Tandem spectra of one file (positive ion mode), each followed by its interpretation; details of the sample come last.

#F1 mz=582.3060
72.045:134[C3H6NO+] 91.055:402[C7H7+] 93.070:102[C7H9+] 119.049:133[C8H7O+] 121.102:114[C9H13+] 134.097:616[C9H12N+] 137.096:111[C9H13O+] 164.107:327[C10H14NO+] 210.113:495[C11H16NO3+] 582.307:999[precursor]
Annotation?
The ion is C33H44NO8+. Energy setting: 27.5.

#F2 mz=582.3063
91.055:588[C7H7+] 117.070:108[C9H9+] 119.049:93[C8H7O+] 119.086:143[C9H11+] 133.101:120[C10H13+] 134.096:223[C9H12N+] 135.080:126[C9H11O+] 151.112:148[C10H15O+] 210.112:999[C11H16NO3+] 582.306:395[precursor]
Best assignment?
The ion is C33H44NO8+. Energy setting: 27.5.

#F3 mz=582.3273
93.070:356[C7H9+] 119.086:504[C9H11+] 133.101:999[C10H13+] 135.081:381[C9H11O+] 145.101:680[C11H13+] 161.096:321[C11H13O+] 209.133:358[C16H17+] 265.195:939[C20H25+] 385.237:464[C24H33O4+] 582.326:282[precursor]
Annotation?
Likely formula C30H44O10 ([M+NH4]+, ion C30H48NO10+). Energy setting: 27.5.

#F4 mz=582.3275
93.070:213[C7H9+] 119.086:384[C9H11+] 133.101:999[C10H13+] 135.081:153[C9H11O+] 145.101:488[C11H13+] 163.112:163[C11H15O+] 209.133:222[C16H17+] 223.148:164[C17H19+] 265.195:596[C20H25+] 385.237:250[C24H33O4+]
What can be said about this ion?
Likely formula C30H44O10 ([M+NH4]+, ion C30H48NO10+). Energy setting: 27.5.

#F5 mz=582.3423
79.055:78[C6H7+] 105.070:51[C8H9+] 107.049:999[C7H7O+] 119.086:51[C9H11+] 120.081:132[C8H10N+] 133.101:42[C10H13+] 149.060:184[C9H9O2+] 180.102:926[C10H14NO2+] 522.320:169 582.345:89[precursor]
What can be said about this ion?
Likely formula C34H47NO7 ([M+H]+, ion C34H48NO7+). Likely class: Prenol lipids. Energy setting: 27.5.
Ranked candidates for C34H47NO7 [M+H]+: C=C1C(OC(=O)CC(NC)c2ccccc2)CCC2(C)C1CC1CC(OC(C)=O)C(C)=C(C(OC(C)=O)C2O)C1(C)C (in silico), p=0.14; other, p=0.86

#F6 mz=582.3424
79.055:85[C6H7+] 107.050:999[C7H7O+] 120.081:178[C8H10N+] 134.097:71[C9H12N+] 149.060:208[C9H9O2+] 180.102:640[C10H14NO2+] 194.118:384[C11H16NO2+] 221.132:66[C17H17+] 522.322:103[C32H44NO5+ (C2H4O2 lost)] 582.334:174
What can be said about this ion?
Likely formula C34H47NO7 ([M+H]+, ion C34H48NO7+). Likely class: Prenol lipids. Energy setting: 27.5.
Ranked candidates for C34H47NO7 [M+H]+: C=C1C(OC(=O)CC(NC)c2ccccc2)CCC2(C)C1CC1CC(OC(C)=O)C(C)=C(C(OC(C)=O)C2O)C1(C)C (in silico), p=0.14; other, p=0.86

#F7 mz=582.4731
67.055:681[C5H7+] 81.071:999[C6H9+] 93.070:368[C7H9+] 95.086:950[C7H11+] 107.086:408[C8H11+] 109.102:478[C8H13+] 121.101:559[C9H13+] 135.117:394[C10H15+] 529.424:777[C34H57O4+ (2 H2O + NH3 lost)] 547.435:609[C34H59O5+ (H2O + NH3 lost)]
What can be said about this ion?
Likely formula C34H60O6 ([M+NH4]+, ion C34H64NO6+). Energy setting: 27.5.

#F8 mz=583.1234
137.023:144[C7H5O3+] 167.034:64[C8H7O4+] 283.061:28[C16H11O5+] 417.057:27 417.105:57 431.075:38[C24H15O8+] 432.084:54[C24H16O8+•] 449.086:35[C24H17O9+] 551.097:107[C31H19O10+ (CH4O lost)] 583.124:999[precursor]
What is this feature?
Likely formula C32H22O11 ([M+H]+, ion C32H23O11+). Likely class: Flavonoids. Energy setting: 27.5.

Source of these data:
Study organism: Taxus wallichiana var. chinensis
MS platform: Q Exactive
Dataset: Reference metabolome of Taxus wallichiana var. chinensis, several tissues, redundant spectra removed
